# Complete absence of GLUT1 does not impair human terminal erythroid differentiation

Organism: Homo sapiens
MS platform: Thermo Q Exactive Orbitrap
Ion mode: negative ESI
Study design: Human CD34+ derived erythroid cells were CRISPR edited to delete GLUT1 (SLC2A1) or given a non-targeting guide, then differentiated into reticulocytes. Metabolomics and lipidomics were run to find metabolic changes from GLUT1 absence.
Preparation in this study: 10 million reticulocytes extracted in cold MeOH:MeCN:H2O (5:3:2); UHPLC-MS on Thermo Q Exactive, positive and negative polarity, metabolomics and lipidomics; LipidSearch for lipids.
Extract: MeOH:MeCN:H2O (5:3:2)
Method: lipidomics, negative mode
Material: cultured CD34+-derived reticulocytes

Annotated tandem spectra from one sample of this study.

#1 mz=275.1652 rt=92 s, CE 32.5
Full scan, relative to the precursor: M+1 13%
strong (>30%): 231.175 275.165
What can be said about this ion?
Ion C17H23O3-, likely [M-H]- of C17H24O3; structure open.
Peaks:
- 231.175 C16H23O- loss of CO2
- 275.165 C17H23O3- (precursor)
Candidates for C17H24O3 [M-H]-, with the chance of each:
- 3,5-Di-tert-butyl-4-hydroxycinnamic acid, (E)-, CC(C)(C)c1cc(C=CC(=O)O)cc(C(C)(C)C)c1O, p=33%
- something else, p=67%

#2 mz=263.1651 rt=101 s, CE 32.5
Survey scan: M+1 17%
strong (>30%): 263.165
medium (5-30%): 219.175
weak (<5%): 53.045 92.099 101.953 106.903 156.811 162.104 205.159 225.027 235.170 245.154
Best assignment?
Ion C16H23O3-, likely [M-H]- of C16H24O3; structure open.
Peaks:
- 162.104 C11H14O-•
- 205.159 C14H21O- loss of C2H2O2
- 219.175 C15H23O- loss of CO2
- 235.170 C15H23O2- loss of CO
- 245.154 C16H21O2- loss of H2O
- 263.165 C16H23O3- (precursor)
Candidates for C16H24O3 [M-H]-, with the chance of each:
- 2-(3,5-ditert-butyl-4-hydroxyphenyl)acetic acid, CC(C)(C)c1cc(CC(=O)O)cc(C(C)(C)C)c1O, p=19%
- something else, p=81%

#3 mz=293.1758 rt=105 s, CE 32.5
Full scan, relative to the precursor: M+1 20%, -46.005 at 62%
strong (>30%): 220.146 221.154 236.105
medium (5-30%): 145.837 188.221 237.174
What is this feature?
The ion is C17H25O4-.
Peaks:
- 220.146 C14H20O2-•
- 221.154 C14H21O2- loss of C3H4O2
- 236.105 C13H16O4-•

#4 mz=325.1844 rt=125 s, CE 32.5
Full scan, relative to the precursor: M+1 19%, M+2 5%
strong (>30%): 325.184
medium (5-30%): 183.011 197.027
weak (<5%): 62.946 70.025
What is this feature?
Ion C18H29O3S-, likely [M-H]- of C18H30O3S; structure open.
Peaks:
- 183.011 C8H7O3S-
- 197.027 C9H9O3S-
- 325.184 C18H29O3S- (precursor)
Candidates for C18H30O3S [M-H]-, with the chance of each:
- Dodecylbenzenesulfonic acid, CCCCCCCCCCCCc1ccc(S(=O)(=O)O)cc1, p=44%
- 4-dodecan-3-ylbenzenesulfonic acid, CCCCCCCCCC(CC)c1ccc(S(=O)(=O)O)cc1, p=4%
- 2-dodecylbenzenesulfonic acid, CCCCCCCCCCCCc1ccccc1S(=O)(=O)O, p=3%
- something else, p=49%

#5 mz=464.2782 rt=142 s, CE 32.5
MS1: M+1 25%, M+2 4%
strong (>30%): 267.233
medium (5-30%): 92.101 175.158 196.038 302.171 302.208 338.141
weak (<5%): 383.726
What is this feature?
Level 3: LPE 17:1 | C22H44NO7P | [M-H]-.
Peaks:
- 196.038 C5H11NO5P-
- 302.171 C11H29NO6P-

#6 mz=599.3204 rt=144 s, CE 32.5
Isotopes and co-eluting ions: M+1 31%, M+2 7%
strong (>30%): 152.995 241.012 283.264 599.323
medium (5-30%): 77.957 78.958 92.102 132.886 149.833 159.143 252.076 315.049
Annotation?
Lipid: LPI 18:0 (C27H53O12P, [M-H]-).
Peaks:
- 152.995 C3H6O5P-
- 241.012 C6H10O8P-
- 283.264 C18H35O2-
- 599.323 C27H52O12P- (precursor)

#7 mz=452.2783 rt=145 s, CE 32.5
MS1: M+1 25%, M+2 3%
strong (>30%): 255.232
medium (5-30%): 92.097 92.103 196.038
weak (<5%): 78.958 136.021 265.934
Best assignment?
Lipid: LPE 16:0 (C21H44NO7P, [M-H]-).
Peaks:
- 78.958 O3P-
- 196.038 C5H11NO5P-
- 255.232 C16H31O2-

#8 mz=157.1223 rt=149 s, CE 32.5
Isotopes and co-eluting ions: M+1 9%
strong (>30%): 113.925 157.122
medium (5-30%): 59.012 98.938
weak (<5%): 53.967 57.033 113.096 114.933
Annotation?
Unassigned.

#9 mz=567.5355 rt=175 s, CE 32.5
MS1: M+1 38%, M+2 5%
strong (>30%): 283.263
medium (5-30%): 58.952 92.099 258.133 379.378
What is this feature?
The ion is C36H71O4-.
Peaks:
- 283.263 C18H35O2-

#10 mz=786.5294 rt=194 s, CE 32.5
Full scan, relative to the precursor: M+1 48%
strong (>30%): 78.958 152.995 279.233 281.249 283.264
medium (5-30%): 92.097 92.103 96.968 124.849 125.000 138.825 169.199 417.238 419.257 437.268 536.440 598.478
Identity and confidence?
Ion C42H77NO10P-, likely [M-H]- of C42H78NO10P; structure open.
Peaks:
- 125.000 C2H6O4P-
- 152.995 C3H6O5P-
- 283.264 C18H35O2-
- 417.238 C21H38O6P-
- 419.257 C28H35O3-
- 437.268 C24H40NO4P-•
- 598.478 C31H69NO7P-

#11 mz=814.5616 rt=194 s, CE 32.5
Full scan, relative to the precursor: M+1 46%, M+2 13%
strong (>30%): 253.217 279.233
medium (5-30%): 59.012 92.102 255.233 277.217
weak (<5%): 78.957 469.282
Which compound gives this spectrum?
Ion C44H81NO10P-, likely [M+CH3COO]- of C42H78NO8P; structure open. Class: Glycerophospholipids.

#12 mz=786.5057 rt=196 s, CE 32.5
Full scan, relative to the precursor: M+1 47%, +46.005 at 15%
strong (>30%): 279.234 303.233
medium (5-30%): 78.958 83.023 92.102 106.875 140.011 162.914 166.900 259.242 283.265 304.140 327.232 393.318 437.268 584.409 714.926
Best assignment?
phosphatidylethanolamine; PE 20:4_20:4; C45H74NO8P; [M-H]-. Chain lengths come from the fragments; sn-positions and double-bond positions are open.
Peaks:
- 140.011 C2H7NO4P-
- 259.242 C19H31-
- 437.268 C28H37O4-
